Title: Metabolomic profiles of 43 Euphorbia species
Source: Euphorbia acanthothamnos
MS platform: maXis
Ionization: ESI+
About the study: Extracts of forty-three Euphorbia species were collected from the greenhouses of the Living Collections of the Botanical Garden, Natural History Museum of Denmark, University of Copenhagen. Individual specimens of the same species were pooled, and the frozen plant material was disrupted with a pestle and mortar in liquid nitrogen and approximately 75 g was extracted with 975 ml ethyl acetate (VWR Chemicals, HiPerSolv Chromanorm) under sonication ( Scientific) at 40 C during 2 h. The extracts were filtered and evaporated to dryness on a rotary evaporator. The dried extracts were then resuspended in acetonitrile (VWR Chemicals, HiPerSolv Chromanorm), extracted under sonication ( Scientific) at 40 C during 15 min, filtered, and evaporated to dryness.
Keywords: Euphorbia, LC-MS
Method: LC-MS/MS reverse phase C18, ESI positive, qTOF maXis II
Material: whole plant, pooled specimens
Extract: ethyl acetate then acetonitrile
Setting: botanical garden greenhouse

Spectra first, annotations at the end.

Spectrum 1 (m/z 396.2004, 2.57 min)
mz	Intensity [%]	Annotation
79.055	26
80.059	10
82.070	13
83.049	99	C5H7O+
84.055	11
85.029	10
91.054	39	C7H7+
93.069	38	C7H9+
94.074	11
95.048	11	C6H7O+
97.030	15
101.060	14	C5H9O2+
105.067	16
107.083	22
109.061	19
116.067	13
117.067	12
121.102	11
125.059	87	C7H9O2+
129.069	15	C10H9+
131.085	76	C10H11+
133.098	49
135.080	40	C9H11O+
139.074	17	C8H11O2+
143.085	59	C11H11+
149.096	21
151.041	18
159.080	22
161.095	31	C11H13O+
165.089	23	C10H13O2+
177.089	19
178.118	13
179.103	25
212.126	46	C11H18NO3+
230.136	92
396.199	100	C20H30NO7+ (precursor)
Spectrum 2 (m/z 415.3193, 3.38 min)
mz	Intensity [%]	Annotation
88.078	4
99.082	4
109.100	7	C8H13+
119.081	4
121.100	23
122.103	7
123.116	7	C9H15+
131.082	5
133.103	4
135.117	8	C10H15+
139.070	3
147.114	4
149.129	5
161.132	12
175.148	11
189.172	5
191.174	4
199.151	4
205.156	13	C14H21O+
217.156	4
221.157	4
225.158	3
241.196	11
259.199	6
260.208	3
277.217	4
297.181	10
315.197	6
316.194	3
369.315	16
379.292	6
387.326	9
397.307	50	C27H41O2+ (H2O lost)
398.300	5
398.327	4
415.317	100	C27H43O3+ (precursor)
Spectrum 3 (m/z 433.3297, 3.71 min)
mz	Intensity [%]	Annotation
107.083	6
119.084	75	C9H11+
120.087	11
121.100	38
123.116	5	C9H15+
135.080	31	C9H11O+
136.083	5
147.062	6
147.117	9	C11H15+
149.129	6
159.115	5
161.134	30
163.147	6	C12H19+
165.127	9
173.132	5	C13H17+
175.148	28	C13H19+
179.141	9	C12H19O+
185.129	5
187.146	7
189.161	9
205.159	10
241.194	5	C18H25+
259.205	6	C18H27O+
279.194	15	C17H27O3+
281.137	10
282.142	5
369.314	22	C26H41O+ (CH2O2 + H2O lost)
379.298	12	C27H39O+ (3 H2O lost)
387.320	16
397.307	71	C27H41O2+ (2 H2O lost)
398.310	12
415.207	30
415.319	100	C27H43O3+ (H2O lost)
416.213	27
416.320	18
433.332	13	C27H45O4+ (precursor)
Spectrum 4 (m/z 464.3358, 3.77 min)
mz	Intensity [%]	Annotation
85.063	4
119.084	7
121.098	7
147.114	5
161.131	41
163.145	9
165.125	5	C11H17O+
173.129	12
175.149	17
179.141	34	C12H19O+
184.073	19
185.133	4
187.148	13	C14H19+
189.161	5
193.159	7
205.157	23	C14H21O+
206.162	4
221.152	5	C14H21O2+
225.150	4
239.161	6
251.159	4
347.275	5
365.280	18	C26H37O+ (CH9NO4 lost)
383.292	87	C26H39O2+ (CH7NO3 lost)
384.297	24
393.277	6	C27H37O2+ (H9NO3 lost)
401.303	100	C26H41O3+ (CH5NO2 lost)
402.310	19	C26H42O3+•
411.288	21	C27H39O3+ (2 H2O + NH3 lost)
419.312	46	C26H43O4+ (CH3NO lost)
420.311	7
429.297	43	C27H41O4+ (H2O + NH3 lost)
430.304	19	C27H42O4+•
447.309	50	C27H43O5+ (NH3 lost)
448.310	8
464.333	9	C27H46NO5+ (precursor)
Spectrum 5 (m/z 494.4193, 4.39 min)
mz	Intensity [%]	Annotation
85.064	4	C5H9O+
93.066	3
102.091	6
109.064	3
109.100	6	C8H13+
123.114	5
143.103	3
161.132	3
163.146	3
189.165	4
191.178	6	C14H23+
203.178	3
207.171	6
233.189	4	C16H25O+
251.134	3
297.185	3
297.253	4
299.273	10
300.277	3
315.193	5
317.283	6	C22H37O+
325.288	5
343.296	23
344.306	6
361.308	100	C24H41O2+
362.314	19
378.335	21	C24H44NO2+
379.334	8	C28H43+
417.224	3
423.365	12
424.363	3
441.312	4
441.369	9	C30H49O2+ (2 H2O + NH3 lost)
459.346	4
459.382	4	C30H51O3+ (H2O + NH3 lost)
476.409	4
Spectrum 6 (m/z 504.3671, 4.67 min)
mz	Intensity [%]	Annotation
95.083	4
109.104	5
123.076	2
123.120	3
125.096	8	C8H13O+
135.113	2
137.097	5
143.108	3
147.118	3
159.122	3
163.120	3
173.125	2
193.124	6
199.145	3
210.120	4
211.131	2
215.143	2
229.201	3
231.171	2
287.238	4
299.241	3
313.208	3
359.256	6	C23H35O3+
423.324	8	C29H43O2+ (CH7NO3 lost)
433.311	10
451.319	59	C30H43O3+ (2 H2O + NH3 lost)
452.321	16
453.356	3
468.315	3
469.329	100	C30H45O4+ (H2O + NH3 lost)
470.332	25
485.321	3
487.306	2
487.328	3
487.359	4
488.352	5
Spectrum 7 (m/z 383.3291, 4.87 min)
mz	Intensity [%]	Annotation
81.071	5
93.069	5	C7H9+
95.085	10	C7H11+
105.069	4	C8H9+
107.083	5
109.100	4	C8H13+
119.087	8
121.101	9
133.103	7
135.115	10
145.101	4	C11H13+
147.119	4
149.131	12	C11H17+
159.119	6
161.131	15
163.146	15	C12H19+
173.129	6
175.147	23	C13H19+
176.152	4
177.162	6	C13H21+
179.142	4	C12H19O+
187.147	4	C14H19+
189.163	10	C14H21+
191.141	11	C13H19O+
191.179	26	C14H23+
201.160	4
203.178	9	C15H23+
205.192	8
207.175	12
217.194	10	C16H25+
219.171	5
229.193	4	C17H25+
243.210	5	C18H27+
257.221	4
365.319	34	C27H41+ (H2O lost)
383.328	100	C27H43O+ (precursor)
Spectrum 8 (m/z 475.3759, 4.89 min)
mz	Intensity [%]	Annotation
81.070	5	C6H9+
95.085	4	C7H11+
109.101	14	C8H13+
121.100	21
123.118	5
147.116	7	C11H15+
149.135	5
151.149	3
161.130	19
163.145	3
165.129	8
173.130	6	C13H17+
175.145	9
179.142	4	C12H19O+
187.145	9
189.167	8
191.142	11	C13H19O+
191.175	6
205.156	12
215.179	4
217.194	6	C16H25+
219.172	5
229.144	4
301.252	8
319.255	5
321.242	18
383.331	6
393.351	4
411.360	27	C29H47O+ (CH2O2 + H2O lost)
421.344	7	C30H45O+ (3 H2O lost)
439.353	54	C30H47O2+ (2 H2O lost)
439.408	5
440.361	12	C30H48O2+•
441.365	4
457.365	100	C30H49O3+ (H2O lost)
458.369	20
Spectrum 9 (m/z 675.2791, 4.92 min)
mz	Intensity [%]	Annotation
105.032	46
159.080	7	C11H11O+
161.096	10	C11H13O+
175.111	41	C12H15O+
191.109	10
195.114	7
223.144	8
237.127	18
239.140	13	C17H19O+
241.158	17	C17H21O+
251.142	48	C18H19O+
253.155	25
261.166	16
265.155	17
269.151	37	C18H21O2+
278.129	9
279.174	15	C20H23O+
281.150	22
283.167	31	C19H23O2+
293.154	40
311.164	38
329.170	6
343.189	27	C21H27O4+
353.168	10
371.184	100	C22H27O5+
372.186	19
403.193	9	C19H31O9+
405.192	7
415.188	12	C27H27O4+
433.193	19
461.229	10	C29H33O5+
463.208	17	C28H31O6+
465.224	19	C28H33O6+
493.217	60
494.232	10
553.239	48	C31H37O9+
Spectrum 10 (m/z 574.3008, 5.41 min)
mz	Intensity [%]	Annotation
137.095	3
147.116	8	C11H15+
161.095	3
173.096	4
175.110	5	C12H15O+
195.114	6
199.110	11	C14H15O+
209.132	8
213.126	17	C15H17O+
217.121	4
227.143	4	C16H19O+
237.125	8	C17H17O+
237.160	10
239.142	6	C17H19O+
241.119	4
251.177	13	C19H23+
253.156	4
255.136	10	C17H19O2+
255.173	100	C18H23O+
256.175	10
269.189	19	C19H25O+
273.185	5
279.173	37	C20H23O+
280.177	4
287.199	7	C19H27O2+
297.184	77	C20H25O2+
298.186	11
315.194	28	C20H27O3+
339.195	13
357.205	50	C22H29O4+
358.208	10
375.215	12	C22H31O5+
399.211	5
417.224	17	C24H33O6+
435.234	5	C24H35O7+
497.249	4
Spectrum 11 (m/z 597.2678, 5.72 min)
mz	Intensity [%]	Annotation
105.033	11	C7H5O+
175.109	14
209.127	6
211.108	8
225.160	7
235.137	9
237.124	20
251.172	6
253.157	64	C18H21O+
254.159	8
267.174	45
267.208	4	C20H27+
268.178	4
271.175	7
277.156	20	C20H21O+
285.185	19
295.167	36	C20H23O2+
296.169	8
297.148	8
313.176	15
314.181	5
327.195	39
345.201	6
355.188	100	C22H27O4+
356.185	12
373.200	11	C22H29O5+
387.212	20
389.210	8	C26H29O3+
407.228	5
415.209	5	C24H31O6+
417.211	13
449.230	4	C28H33O5+
477.225	26	C29H33O6+
509.240	4
537.247	34	C31H37O8+ (C2H4O2 lost)
538.234	10
Spectrum 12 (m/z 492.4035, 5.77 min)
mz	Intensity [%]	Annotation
109.102	3
121.100	4
163.149	4
189.161	4
191.178	18	C14H23+
192.185	2
203.176	8
217.195	3
223.168	4
235.167	2
247.165	2
249.184	12	C16H25O2+
393.349	3
411.359	15	C29H47O+ (CH7NO3 lost)
412.368	4
439.353	51	C30H47O2+ (2 H2O + NH3 lost)
440.357	12
455.345	2
456.354	2
457.364	100	C30H49O3+ (H2O + NH3 lost)
457.443	2
458.368	21
473.365	2
474.390	10	C30H52NO3+ (H2O lost)
475.380	4
492.401	11	C30H54NO4+ (precursor)
Spectrum 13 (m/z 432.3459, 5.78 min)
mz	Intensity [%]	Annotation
85.063	5
119.085	7	C9H11+
120.084	5
133.100	4	C10H13+
159.113	2
161.132	3
173.132	6	C13H17+
175.147	8	C13H19+
184.074	18	C12H10NO+
185.078	3
187.150	5
191.137	6
193.153	5
199.149	3
205.157	5	C14H21O+
217.159	3
219.172	3
269.181	3
281.138	4
361.289	3
379.294	21
380.293	3
397.306	100	C27H41O2+ (H2O + NH3 lost)
397.379	5
398.309	25
415.211	5
415.318	52	C27H43O3+ (NH3 lost)
415.369	3
416.316	4
Spectrum 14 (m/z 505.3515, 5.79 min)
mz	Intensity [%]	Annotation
95.084	4
107.083	3
109.101	7	C8H13+
121.101	4
125.096	4	C8H13O+
135.115	6	C10H15+
149.096	3
149.136	4
153.091	5	C9H13O2+
157.102	4
163.147	3
175.147	6	C13H19+
184.072	5
199.153	3
203.138	4
205.122	3
207.133	4
224.106	4
238.123	9
256.131	4
259.167	3
320.241	4
395.286	5
397.273	6
408.342	3
435.312	3
453.326	8
469.336	6
470.331	5
471.343	17
473.322	42	C29H45O5+ (CH4O lost)
474.317	12
487.350	8
488.348	100	C30H48O5+•
489.347	21
505.355	10	C30H49O6+ (precursor)
Spectrum 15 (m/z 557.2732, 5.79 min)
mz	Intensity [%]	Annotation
121.099	8
135.118	7
145.099	6
147.076	5
147.119	12
159.116	5	C12H15+
161.130	16
189.130	5
195.111	13
199.108	9
209.131	11	C16H17+
211.106	8
213.121	12
215.144	25
217.163	5
227.140	11
229.145	8
239.135	5
241.112	5
251.178	10	C19H23+
253.154	8
254.158	4
255.129	7
255.173	63	C18H23O+
261.165	5
269.187	28	C19H25O+
273.183	7	C18H25O2+
279.169	23
287.196	20
297.182	100	C20H25O2+
298.187	7
315.194	37	C20H27O3+
357.201	5
375.215	22	C22H31O5+
435.233	4	C24H35O7+
497.234	4
Spectrum 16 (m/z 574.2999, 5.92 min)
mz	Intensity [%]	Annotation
105.034	9
125.058	4	C7H9O2+
159.117	4
161.095	6	C11H13O+
161.131	10
163.111	4
165.090	4
209.132	10	C16H17+
213.128	5
215.145	4
227.139	9
229.116	4
237.124	9
239.141	9	C17H19O+
241.124	7
241.195	6
245.199	4
251.179	17	C19H23+
253.154	4
255.176	10
269.187	32
270.193	4
279.171	22
287.196	15
297.184	100	C20H25O2+
298.182	13
315.194	72	C20H27O3+
316.195	10
333.201	7
357.201	8
375.217	18	C25H29NO2+•
376.219	5
435.252	5	C28H35O4+
437.232	22	C30H31NO2+•
438.228	4
497.251	8	C29H37O7+ (C2H7NO2 lost)
Spectrum 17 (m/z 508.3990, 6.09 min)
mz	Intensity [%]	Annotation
95.085	6	C7H11+
107.085	8	C8H11+
109.100	19	C8H13+
121.102	19
123.115	10
133.100	10	C10H13+
135.114	11
147.117	16	C11H15+
149.130	7
159.115	9
161.131	23
163.146	9	C12H19+
173.129	8
175.147	10	C13H19+
179.144	6
187.147	8	C14H19+
189.162	5	C14H21+
191.140	6
215.177	6
217.158	7	C15H21O+
223.142	6
223.165	8
243.175	8
379.297	8	C27H39O+
397.306	9	C27H41O2+
415.316	7
439.355	22
455.348	22	C30H47O3+ (2 H2O + NH3 lost)
456.355	11	C30H48O3+•
457.365	86
458.368	20
472.350	9
473.362	100	C30H49O4+ (H2O + NH3 lost)
474.365	16
491.371	13	C30H51O5+ (NH3 lost)
508.397	6	C30H54NO5+ (precursor)
Spectrum 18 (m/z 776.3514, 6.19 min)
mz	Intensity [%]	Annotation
99.044	12	C5H7O2+
105.035	45
159.117	16	C12H15+
173.103	15
183.115	16
205.121	12	C13H17O2+
241.128	21
249.160	22
267.167	68
277.156	100	C20H21O+
277.192	12
277.198	15	C14H29O5+
295.131	17	C19H19O3+
295.167	87	C20H23O2+
295.207	12
309.181	18
313.176	76	C20H25O3+
319.169	28
337.178	63	C22H25O3+
355.189	87	C22H27O4+
373.200	18	C22H29O5+
397.201	52	C27H27NO2+•
415.212	59	C27H29NO3+•
417.207	13	C30H27NO+•
439.205	19
457.215	23
475.233	37	C29H33NO5+•
477.221	14
499.239	20	C24H37NO10+•
517.243	43	C31H35NO6+•
559.247	17
621.266	14
639.287	15	C31H45NO13+•
681.277	16
699.294	25	C37H47O13+ (C2H7NO2 lost)
699.316	26	C34H51O15+ (C5H3N lost)

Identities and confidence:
1 (396.2004): Ion formula C20H30NO7+; adduct and structure open.
2 (415.3193): Ion formula C27H43O3+; adduct and structure open.
3 (433.3297): Ion formula C27H45O4+; adduct and structure open.
4 (464.3358): Ion formula C27H46NO5+; adduct and structure open.
5 (494.4193): Ion formula C30H56NO4+; adduct and structure open.
6 (504.3671): Ion formula C30H50NO5+; adduct and structure open.
7 (383.3291): Ion formula C27H43O+; adduct and structure open.
8 (475.3759): Ion C30H51O4+, likely [M+H]+ of C30H50O4; structure open.
9 (675.2791): Ion C38H43O11+, likely [M+H]+ of C38H42O11; structure open.
10 (574.3008): Ion C31H44NO9+, likely [M+NH4]+ of C31H40O9; structure open.
11 (597.2678): Ion formula C33H41O10+; adduct and structure open.
12 (492.4035): Ion C30H54NO4+, likely [M+NH4]+ of C30H50O4; structure open.
Candidates for C30H50O4 [M+NH4]+, with the chance of each: eichlerianic acid, C=C(C)C1CCC2(C)C(CCC3C(C4(C)CCC(C(C)(C)O)O4)CCC32C)C1(C)CCC(=O)O 0.18 | other 0.82
13 (432.3459): Ion C27H46NO3+, likely [M+NH4]+ of C27H42O3; structure open.
14 (505.3515): Ion formula C30H49O6+; adduct and structure open.
15 (557.2732): Ion formula C31H41O9+; adduct and structure open.
16 (574.2999): Ion formula C31H44NO9+; adduct and structure open.
17 (508.3990): Ion C30H54NO5+, likely [M+NH4]+ of C30H50O5; structure open.
18 (776.3514): Ion formula C39H54NO15+; adduct and structure open.
